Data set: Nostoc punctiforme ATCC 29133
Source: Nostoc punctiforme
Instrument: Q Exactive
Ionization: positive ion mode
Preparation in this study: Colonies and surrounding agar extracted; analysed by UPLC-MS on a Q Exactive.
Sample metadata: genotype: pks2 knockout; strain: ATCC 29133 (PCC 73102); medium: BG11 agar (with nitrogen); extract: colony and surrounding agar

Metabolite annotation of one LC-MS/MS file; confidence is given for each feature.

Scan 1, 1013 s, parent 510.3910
dominant (> 70 %): 104.1072 [C5H14NO+] | minor (10–30 %): 86.0969 [C5H12N+], 184.0730 [C5H15NO4P+] | trace (≤ 10 %): 60.0815 [C3H10N+], 105.1104, 124.9998 [C2H6O4P+]
Annotation: Lipid LPC O-18:0 (C26H56NO6P, [M+H]+), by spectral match. Branching and the place of the chain on the backbone are not determined. (ether lysophosphatidylcholine)

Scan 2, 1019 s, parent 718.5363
dominant (> 70 %): 95.0859 [C7H11+] | major (30–70 %): 57.0706 [C4H9+], 67.0549 [C5H7+], 69.0705 [C5H9+], 71.0862 [C5H11+], 81.0704 [C6H9+], 83.0860 [C6H11+], 85.1016 [C6H13+], 97.1015 [C7H13+], 109.1014 [C8H13+] | minor (10–30 %): 55.0550 [C4H7+], 121.1012 [C9H13+], 123.1169 [C9H15+], 135.1166 [C10H15+]
Annotation: Lipid PE 34:1 (C39H76NO8P, [M+H]+), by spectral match. Only the total of carbons and double bonds is known.

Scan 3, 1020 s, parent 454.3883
dominant (> 70 %): 106.0501 [C3H8NO3+] | major (30–70 %): 60.0451 [C2H6NO+] | minor (10–30 %): 88.0397 [C3H6NO2+] | trace (≤ 10 %): 57.0706 [C4H9+], 67.0548 [C5H7+], 69.0705 [C5H9+], 71.0861, 81.0704 [C6H9+], 83.0860 [C6H11+], 95.0859 [C7H11+], 97.1016 [C7H13+], 107.0535, 109.1014 [C8H13+], 282.2784
Annotation: [M+H]+ of FA 24:1 amide of serine, C27H51NO4; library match, given at the level the spectrum supports. The chain is known only by its carbons and double bonds. (N-acyl amide)

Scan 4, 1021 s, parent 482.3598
dominant (> 70 %): 104.1073 [C5H14NO+] | minor (10–30 %): 86.0969 [C5H12N+], 184.0731 [C5H15NO4P+] | trace (≤ 10 %): 60.0451, 60.0815 [C3H10N+], 105.1104, 106.0501, 124.9998 [C2H6O4P+]
Annotation: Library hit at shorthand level: LPC O-16:0 | C24H52NO6P | [M+H]+. (ether lysophosphatidylcholine)

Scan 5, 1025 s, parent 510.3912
dominant (> 70 %): 104.1072 [C5H14NO+] | minor (10–30 %): 86.0969 [C5H12N+], 184.0730 [C5H15NO4P+] | trace (≤ 10 %): 60.0815 [C3H10N+], 105.1105, 124.9998 [C2H6O4P+]
Annotation: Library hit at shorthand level: LPC O-18:0 | C26H56NO6P | [M+H]+. The spectrum gives chain length, not branching or attachment site. Compound class: ether lysophosphatidylcholine.
